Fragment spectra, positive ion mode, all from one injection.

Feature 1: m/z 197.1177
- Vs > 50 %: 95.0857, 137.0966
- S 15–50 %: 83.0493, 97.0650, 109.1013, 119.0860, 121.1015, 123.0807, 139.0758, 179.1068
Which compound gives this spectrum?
Ion formula C11H17O3+; adduct and structure open. Estimated probability 0.99. It comes off at 187 s.
Fragment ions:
- 83.0493: C5H7O+
- 95.0857: C7H11+
- 97.0650: C6H9O+
- 109.1013: C8H13+ loss of C3H4O3
- 119.0860: C9H11+ loss of C2H6O3
- 121.1015: C9H13+ loss of C2H4O3
- 137.0966: C9H13O+ loss of C2H4O2
- 139.0758: C8H11O2+ loss of C3H6O
- 179.1068: C11H15O2+ loss of H2O

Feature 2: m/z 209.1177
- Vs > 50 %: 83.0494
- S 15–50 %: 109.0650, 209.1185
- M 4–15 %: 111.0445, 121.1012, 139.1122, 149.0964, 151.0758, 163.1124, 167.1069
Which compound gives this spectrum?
Ion formula C12H17O3+; adduct and structure open. Estimated probability 0.99. It comes off at 215 s.
Fragment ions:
- 83.0494: C5H7O+
- 109.0650: C7H9O+
- 111.0445: C6H7O2+ loss of C6H10O
- 121.1012: C9H13+ loss of C3H4O3
- 139.1122: C9H15O+ loss of C3H2O2
- 149.0964: C10H13O+ loss of C2H4O2
- 151.0758: C9H11O2+ loss of C3H6O
- 163.1124: C11H15O+ loss of CH2O2
- 167.1069: C10H15O2+ loss of C2H2O
- 209.1185: C12H17O3+ precursor

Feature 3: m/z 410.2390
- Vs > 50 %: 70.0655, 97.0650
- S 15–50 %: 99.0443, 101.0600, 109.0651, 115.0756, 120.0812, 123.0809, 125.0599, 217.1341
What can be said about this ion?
Ion formula C18H36NO9+; adduct and structure open. Estimated probability 0.91. It comes off at 181 s.
Fragment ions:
- 97.0650: C6H9O+
- 99.0443: C5H7O2+
- 101.0600: C5H9O2+
- 109.0651: C7H9O+
- 115.0756: C6H11O2+
- 125.0599: C7H9O2+

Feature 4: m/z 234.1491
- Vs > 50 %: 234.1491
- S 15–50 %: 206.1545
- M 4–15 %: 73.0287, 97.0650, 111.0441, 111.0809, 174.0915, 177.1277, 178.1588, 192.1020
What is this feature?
Ion formula C14H20NO2+; adduct and structure open. Estimated probability 0.91. It comes off at 214 s.
Fragment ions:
- 73.0287: C3H5O2+
- 97.0650: C6H9O+
- 111.0441: C6H7O2+
- 111.0809: C7H11O+
- 174.0915: C11H12NO+ loss of C3H8O
- 177.1277: C12H17O+ loss of C2H3NO
- 178.1588: C12H20N+ loss of C2O2
- 192.1020: C11H14NO2+ loss of C3H6
- 206.1545: C13H20NO+ loss of CO
- 234.1491: C14H20NO2+ precursor

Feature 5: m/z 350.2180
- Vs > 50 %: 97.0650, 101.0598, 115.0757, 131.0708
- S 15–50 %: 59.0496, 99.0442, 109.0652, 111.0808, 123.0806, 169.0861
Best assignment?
Likely formula C16H28O7 ([M+NH4]+, ion C16H32NO7+). Estimated probability 0.96. It comes off at 164 s.
Fragment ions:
- 59.0496: C3H7O+
- 97.0650: C6H9O+
- 99.0442: C5H7O2+
- 101.0598: C5H9O2+
- 109.0652: C7H9O+
- 111.0808: C7H11O+
- 115.0757: C6H11O2+
- 131.0708: C6H11O3+
- 169.0861: C9H13O3+

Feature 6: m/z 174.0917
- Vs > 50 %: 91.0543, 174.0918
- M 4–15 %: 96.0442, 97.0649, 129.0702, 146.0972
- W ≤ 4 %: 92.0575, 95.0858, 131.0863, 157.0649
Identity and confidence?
Likely formula C11H11NO ([M+H]+, ion C11H12NO+). Estimated probability 0.91. It comes off at 192 s.
Fragment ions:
- 91.0543: C7H7+ loss of C4H5NO
- 96.0442: C5H6NO+ loss of C6H6
- 97.0649: C6H9O+ loss of C5H3N
- 129.0702: C10H9+ loss of CH3NO
- 131.0863: C10H11+ loss of HNCO
- 146.0972: C10H12N+ loss of CO
- 174.0918: C11H12NO+ precursor

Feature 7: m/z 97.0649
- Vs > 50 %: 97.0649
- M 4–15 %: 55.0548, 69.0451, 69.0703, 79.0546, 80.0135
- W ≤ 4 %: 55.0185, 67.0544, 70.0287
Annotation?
Ion formula C6H9O+; adduct and structure open. Estimated probability 1.00. It comes off at 174 s.
Fragment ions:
- 55.0185: C3H3O+ loss of C3H6
- 55.0548: C4H7+ loss of C2H2O
- 67.0544: C5H7+ loss of CH2O
- 69.0703: C5H9+ loss of CO
- 79.0546: C6H7+ loss of H2O
- 97.0649: C6H9O+ precursor

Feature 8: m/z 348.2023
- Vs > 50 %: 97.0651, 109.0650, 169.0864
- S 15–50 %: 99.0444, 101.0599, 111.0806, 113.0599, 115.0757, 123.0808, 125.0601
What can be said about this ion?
Ion formula C16H30NO7+; adduct and structure open. Estimated probability 0.98. It comes off at 183 s.
Fragment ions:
- 97.0651: C6H9O+
- 99.0444: C5H7O2+
- 101.0599: C5H9O2+
- 109.0650: C7H9O+
- 111.0806: C7H11O+
- 113.0599: C6H9O2+
- 115.0757: C6H11O2+
- 125.0601: C7H9O2+
- 169.0864: C9H13O3+

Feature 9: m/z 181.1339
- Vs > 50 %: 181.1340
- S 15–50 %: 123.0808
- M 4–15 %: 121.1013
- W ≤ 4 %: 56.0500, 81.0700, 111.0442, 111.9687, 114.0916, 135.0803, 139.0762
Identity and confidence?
Ion formula C10H17N2O+; adduct and structure open. Estimated probability 0.99. It comes off at 167 s.
Fragment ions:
- 56.0500: C3H6N+
- 81.0700: C6H9+
- 114.0916: C6H12NO+ loss of C4H5N
- 121.1013: C9H13+ loss of CH4N2O
- 135.0803: C9H11O+ loss of CH6N2
- 181.1340: C10H17N2O+ precursor

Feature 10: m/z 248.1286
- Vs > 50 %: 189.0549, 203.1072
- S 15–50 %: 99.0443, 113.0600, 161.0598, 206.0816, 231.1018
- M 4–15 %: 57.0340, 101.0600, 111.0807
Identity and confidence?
Ion formula C14H18NO3+; adduct and structure open. Estimated probability 1.00. It comes off at 202 s.
Fragment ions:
- 57.0340: C3H5O+
- 99.0443: C5H7O2+
- 101.0600: C5H9O2+
- 111.0807: C7H11O+
- 113.0600: C6H9O2+
- 161.0598: C10H9O2+ loss of C4H9NO
- 189.0549: C11H9O3+ loss of C3H9N
- 203.1072: C13H15O2+ loss of CH3NO
- 206.0816: C11H12NO3+ loss of C3H6
- 231.1018: C14H15O3+ loss of NH3

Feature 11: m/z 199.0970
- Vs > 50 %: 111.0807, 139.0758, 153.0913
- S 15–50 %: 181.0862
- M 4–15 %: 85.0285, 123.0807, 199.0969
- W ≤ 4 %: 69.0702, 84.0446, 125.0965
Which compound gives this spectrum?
Likely formula C10H14O4 ([M+H]+, ion C10H15O4+). Estimated probability 0.99. It comes off at 170 s.
Fragment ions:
- 85.0285: C4H5O2+
- 111.0807: C7H11O+ loss of C3H4O3
- 139.0758: C8H11O2+ loss of C2H4O2
- 153.0913: C9H13O2+ loss of CH2O2
- 181.0862: C10H13O3+ loss of H2O
- 199.0969: C10H15O4+ precursor

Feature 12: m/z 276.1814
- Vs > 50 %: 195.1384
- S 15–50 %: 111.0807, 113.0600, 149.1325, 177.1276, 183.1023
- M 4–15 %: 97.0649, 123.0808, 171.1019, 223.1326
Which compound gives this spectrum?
Likely formula C13H22O5 ([M+NH4]+, ion C13H26NO5+). Estimated probability 0.98. It comes off at 197 s.
Fragment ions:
- 97.0649: C6H9O+
- 111.0807: C7H11O+
- 113.0600: C6H9O2+
- 149.1325: C11H17+
- 171.1019: C9H15O3+
- 177.1276: C12H17O+ loss of CH9NO4
- 183.1023: C10H15O3+ loss of C3H11NO2
- 195.1384: C12H19O2+ loss of CH7NO3
- 223.1326: C13H19O3+ loss of 2 H2O + NH3

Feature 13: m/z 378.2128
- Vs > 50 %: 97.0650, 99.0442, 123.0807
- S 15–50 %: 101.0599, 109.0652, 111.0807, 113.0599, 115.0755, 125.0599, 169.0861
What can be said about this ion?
Ion formula probably C17H32NO8+. Estimated probability 0.81. It comes off at 183 s.
Fragment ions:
- 97.0650: C6H9O+
- 99.0442: C5H7O2+
- 101.0599: C5H9O2+
- 109.0652: C7H9O+
- 111.0807: C7H11O+
- 113.0599: C6H9O2+
- 115.0755: C6H11O2+
- 125.0599: C7H9O2+
- 169.0861: C9H13O3+

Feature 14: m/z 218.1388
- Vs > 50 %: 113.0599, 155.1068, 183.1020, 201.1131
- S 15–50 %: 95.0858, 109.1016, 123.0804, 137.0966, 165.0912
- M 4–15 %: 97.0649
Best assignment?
Ion formula C10H20NO4+; adduct and structure open. Estimated probability 1.00. It comes off at 174 s.
Fragment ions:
- 95.0858: C7H11+
- 97.0649: C6H9O+
- 109.1016: C8H13+
- 113.0599: C6H9O2+
- 137.0966: C9H13O+ loss of CH7NO3
- 155.1068: C9H15O2+ loss of CH5NO2
- 165.0912: C10H13O2+ loss of 2 H2O + NH3
- 183.1020: C10H15O3+ loss of H2O + NH3
- 201.1131: C10H17O4+ loss of NH3

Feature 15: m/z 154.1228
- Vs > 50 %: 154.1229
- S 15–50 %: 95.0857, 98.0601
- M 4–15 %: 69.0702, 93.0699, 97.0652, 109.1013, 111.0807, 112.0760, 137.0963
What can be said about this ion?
Ion formula C9H16NO+; adduct and structure open. Estimated probability 1.00. It comes off at 196 s.
Fragment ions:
- 69.0702: C5H9+ loss of C4H7NO
- 93.0699: C7H9+ loss of C2H7NO
- 95.0857: C7H11+ loss of C2H5NO
- 97.0652: C6H9O+ loss of C3H7N
- 98.0601: C5H8NO+ loss of C4H8
- 109.1013: C8H13+ loss of CH3NO
- 111.0807: C7H11O+ loss of C2H5N
- 112.0760: C6H10NO+ loss of C3H6
- 137.0963: C9H13O+ loss of NH3
- 154.1229: C9H16NO+ precursor

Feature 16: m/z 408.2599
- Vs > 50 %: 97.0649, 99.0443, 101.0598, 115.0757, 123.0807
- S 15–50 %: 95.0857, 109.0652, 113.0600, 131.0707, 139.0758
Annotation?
Likely formula C19H34O8 ([M+NH4]+, ion C19H38NO8+). Estimated probability 0.95. It comes off at 187 s.
Fragment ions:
- 95.0857: C7H11+
- 97.0649: C6H9O+
- 99.0443: C5H7O2+
- 101.0598: C5H9O2+
- 109.0652: C7H9O+
- 113.0600: C6H9O2+
- 115.0757: C6H11O2+
- 131.0707: C6H11O3+
- 139.0758: C8H11O2+

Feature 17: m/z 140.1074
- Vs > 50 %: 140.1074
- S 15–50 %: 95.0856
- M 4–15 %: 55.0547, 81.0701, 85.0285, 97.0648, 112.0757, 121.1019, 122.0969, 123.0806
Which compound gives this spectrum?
Ion formula C8H14NO+; adduct and structure open. Estimated probability 1.00. It comes off at 163 s.
Fragment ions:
- 55.0547: C4H7+ loss of C4H7NO
- 81.0701: C6H9+ loss of C2H5NO
- 95.0856: C7H11+ loss of CH3NO
- 97.0648: C6H9O+ loss of C2H5N
- 112.0757: C6H10NO+ loss of C2H4
- 122.0969: C8H12N+ loss of H2O
- 140.1074: C8H14NO+ precursor

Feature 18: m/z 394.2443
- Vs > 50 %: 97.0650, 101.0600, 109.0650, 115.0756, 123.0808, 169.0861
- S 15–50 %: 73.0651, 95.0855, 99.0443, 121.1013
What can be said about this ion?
Ion formula C18H36NO8+; adduct and structure open. Estimated probability 0.99. It comes off at 170 s.
Fragment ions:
- 73.0651: C4H9O+
- 95.0855: C7H11+
- 97.0650: C6H9O+
- 99.0443: C5H7O2+
- 101.0600: C5H9O2+
- 109.0650: C7H9O+
- 115.0756: C6H11O2+
- 121.1013: C9H13+
- 169.0861: C9H13O3+

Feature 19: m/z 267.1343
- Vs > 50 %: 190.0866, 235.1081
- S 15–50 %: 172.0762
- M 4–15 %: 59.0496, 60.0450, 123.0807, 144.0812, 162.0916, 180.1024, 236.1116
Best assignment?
Ion formula C13H19N2O4+; adduct and structure open. Estimated probability 0.90. It comes off at 166 s.
Fragment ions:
- 59.0496: C3H7O+
- 60.0450: C2H6NO+
- 144.0812: C10H10N+
- 162.0916: C10H12NO+
- 172.0762: C11H10NO+ loss of C2H9NO3
- 180.1024: C10H14NO2+ loss of C3H5NO2
- 190.0866: C11H12NO2+ loss of C2H7NO2
- 235.1081: C12H15N2O3+ loss of CH4O

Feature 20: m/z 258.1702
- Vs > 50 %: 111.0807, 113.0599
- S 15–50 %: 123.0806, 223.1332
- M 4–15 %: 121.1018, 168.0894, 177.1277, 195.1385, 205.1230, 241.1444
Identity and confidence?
Ion formula C13H24NO4+; adduct and structure open. Estimated probability 1.00. It comes off at 208 s.
Fragment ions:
- 111.0807: C7H11O+
- 113.0599: C6H9O2+
- 121.1018: C9H13+
- 177.1277: C12H17O+ loss of CH7NO3
- 195.1385: C12H19O2+ loss of CH5NO2
- 205.1230: C13H17O2+ loss of 2 H2O + NH3
- 223.1332: C13H19O3+ loss of H2O + NH3
- 241.1444: C13H21O4+ loss of NH3

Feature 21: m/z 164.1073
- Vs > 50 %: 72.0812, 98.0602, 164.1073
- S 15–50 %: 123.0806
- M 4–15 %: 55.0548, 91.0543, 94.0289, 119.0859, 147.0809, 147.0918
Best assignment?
Ion formula C10H14NO+; adduct and structure open. Estimated probability 0.99. It comes off at 182 s.
Fragment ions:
- 55.0548: C4H7+
- 72.0812: C4H10N+ loss of C6H4O
- 91.0543: C7H7+ loss of C3H7NO
- 94.0289: C5H4NO+ loss of C5H10
- 98.0602: C5H8NO+ loss of C5H6
- 119.0859: C9H11+ loss of CH3NO
- 147.0809: C10H11O+ loss of NH3
- 164.1073: C10H14NO+ precursor

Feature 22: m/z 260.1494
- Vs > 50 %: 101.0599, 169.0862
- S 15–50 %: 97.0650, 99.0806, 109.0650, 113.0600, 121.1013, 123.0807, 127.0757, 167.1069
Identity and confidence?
Ion formula probably C12H22NO5+. Estimated probability 0.88. It comes off at 165 s.
Fragment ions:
- 97.0650: C6H9O+
- 99.0806: C6H11O+
- 101.0599: C5H9O2+
- 109.0650: C7H9O+
- 113.0600: C6H9O2+
- 121.1013: C9H13+
- 127.0757: C7H11O2+
- 167.1069: C10H15O2+ loss of C2H7NO3
- 169.0862: C9H13O3+ loss of C3H9NO2

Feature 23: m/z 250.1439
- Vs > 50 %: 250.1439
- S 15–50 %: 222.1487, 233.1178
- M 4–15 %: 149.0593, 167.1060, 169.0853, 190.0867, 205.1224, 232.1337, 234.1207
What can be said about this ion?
Ion formula C14H20NO3+; adduct and structure open. Estimated probability 0.99. It comes off at 203 s.
Fragment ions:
- 149.0593: C9H9O2+
- 190.0867: C11H12NO2+ loss of C3H8O
- 205.1224: C13H17O2+ loss of CH3NO
- 222.1487: C13H20NO2+ loss of CO
- 232.1337: C14H18NO2+ loss of H2O
- 233.1178: C14H17O3+ loss of NH3
- 250.1439: C14H20NO3+ precursor

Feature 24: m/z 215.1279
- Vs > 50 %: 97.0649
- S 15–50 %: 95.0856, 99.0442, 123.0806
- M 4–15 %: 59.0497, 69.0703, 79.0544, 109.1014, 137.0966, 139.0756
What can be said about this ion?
Ion formula C11H19O4+; adduct and structure open. Estimated probability 0.96. It comes off at 184 s.
Fragment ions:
- 59.0497: C3H7O+
- 69.0703: C5H9+
- 79.0544: C6H7+
- 95.0856: C7H11+
- 97.0649: C6H9O+
- 99.0442: C5H7O2+
- 109.1014: C8H13+
- 137.0966: C9H13O+ loss of C2H6O3
- 139.0756: C8H11O2+ loss of C3H8O2

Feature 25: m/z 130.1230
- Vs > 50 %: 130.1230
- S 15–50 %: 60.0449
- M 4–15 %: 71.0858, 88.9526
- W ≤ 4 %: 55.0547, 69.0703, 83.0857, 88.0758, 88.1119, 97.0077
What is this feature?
Likely formula C7H15NO ([M+H]+, ion C7H16NO+). Estimated probability 0.94. It comes off at 160 s.
Ranked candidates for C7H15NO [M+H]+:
- N-pentylacetamide, CCCCCNC(C)=O: 0.07
- N-(3-Methylbutyl)acetamide, CC(=O)NCCC(C)C: 0.04
- other: 0.89
Fragment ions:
- 55.0547: C4H7+ loss of C3H9NO
- 60.0449: C2H6NO+ loss of C5H10
- 69.0703: C5H9+ loss of C2H7NO
- 71.0858: C5H11+ loss of C2H5NO
- 83.0857: C6H11+ loss of CH5NO
- 88.0758: C4H10NO+ loss of C3H6
- 88.1119: C5H14N+ loss of C2H2O
- 130.1230: C7H16NO+ precursor

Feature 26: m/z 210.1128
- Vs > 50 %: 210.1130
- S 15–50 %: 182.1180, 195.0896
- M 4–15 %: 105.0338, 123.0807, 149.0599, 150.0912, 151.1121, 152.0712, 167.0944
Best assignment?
Likely formula C11H15NO3 ([M+H]+, ion C11H16NO3+). Estimated probability 0.96. It comes off at 173 s.
Fragment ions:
- 105.0338: C7H5O+
- 149.0599: C9H9O2+ loss of C2H7NO
- 150.0912: C9H12NO+ loss of C2H4O2
- 151.1121: C10H15O+ loss of CHNO2
- 152.0712: C8H10NO2+ loss of C3H6O
- 167.0944: C9H13NO2+•
- 182.1180: C10H16NO2+ loss of CO
- 195.0896: C10H13NO3+•
- 210.1130: C11H16NO3+ precursor

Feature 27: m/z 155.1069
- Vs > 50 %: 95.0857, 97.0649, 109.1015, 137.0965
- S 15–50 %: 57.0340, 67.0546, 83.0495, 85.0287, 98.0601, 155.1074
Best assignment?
Likely formula C9H14O2 ([M+H]+, ion C9H15O2+). Estimated probability 0.96. It comes off at 206 s.
Fragment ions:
- 57.0340: C3H5O+ loss of C6H10O
- 67.0546: C5H7+ loss of C4H8O2
- 83.0495: C5H7O+ loss of C4H8O
- 85.0287: C4H5O2+ loss of C5H10
- 95.0857: C7H11+ loss of C2H4O2
- 97.0649: C6H9O+ loss of C3H6O
- 109.1015: C8H13+ loss of CH2O2
- 137.0965: C9H13O+ loss of H2O
- 155.1074: C9H15O2+ precursor

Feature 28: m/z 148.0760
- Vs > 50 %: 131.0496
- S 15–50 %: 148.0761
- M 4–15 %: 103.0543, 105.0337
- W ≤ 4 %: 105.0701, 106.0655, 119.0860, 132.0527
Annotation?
Ion formula C9H10NO+; adduct and structure open. Likely class: Cinnamic acids and derivatives. Estimated probability 1.00. It comes off at 168 s.
Fragment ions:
- 103.0543: C8H7+ loss of CH3NO
- 105.0337: C7H5O+ loss of C2H5N
- 131.0496: C9H7O+ loss of NH3
- 148.0761: C9H10NO+ precursor

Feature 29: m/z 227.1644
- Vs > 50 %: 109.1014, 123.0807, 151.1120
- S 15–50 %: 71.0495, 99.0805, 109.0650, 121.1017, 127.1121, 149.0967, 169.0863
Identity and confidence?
Ion formula C13H23O3+; adduct and structure open. Estimated probability 1.00. It comes off at 171 s.
Fragment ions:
- 71.0495: C4H7O+
- 99.0805: C6H11O+
- 109.0650: C7H9O+
- 109.1014: C8H13+
- 121.1017: C9H13+
- 127.1121: C8H15O+
- 149.0967: C10H13O+ loss of C3H10O2
- 151.1120: C10H15O+ loss of C3H8O2
- 169.0863: C9H13O3+ loss of C4H10

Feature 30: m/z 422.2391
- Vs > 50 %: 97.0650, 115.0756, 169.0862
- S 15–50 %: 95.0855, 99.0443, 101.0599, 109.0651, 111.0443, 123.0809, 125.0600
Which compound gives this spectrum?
Likely formula C19H32O9 ([M+NH4]+, ion C19H36NO9+). Estimated probability 0.97. It comes off at 177 s.
Fragment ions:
- 95.0855: C7H11+
- 97.0650: C6H9O+
- 99.0443: C5H7O2+
- 101.0599: C5H9O2+
- 109.0651: C7H9O+
- 111.0443: C6H7O2+
- 115.0756: C6H11O2+
- 125.0600: C7H9O2+
- 169.0862: C9H13O3+

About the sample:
Species: Homo sapiens
Acquired on: Q Exactive
Preparation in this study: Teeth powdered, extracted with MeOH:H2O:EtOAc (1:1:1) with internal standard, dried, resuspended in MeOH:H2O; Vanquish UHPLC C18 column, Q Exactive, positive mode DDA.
Treatment: peroxymonosulfate bleaching
Method: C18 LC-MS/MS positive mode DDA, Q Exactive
Material: tooth crown (enamel and dentin)
Title: phase 3 300 human teeth samples
Tags: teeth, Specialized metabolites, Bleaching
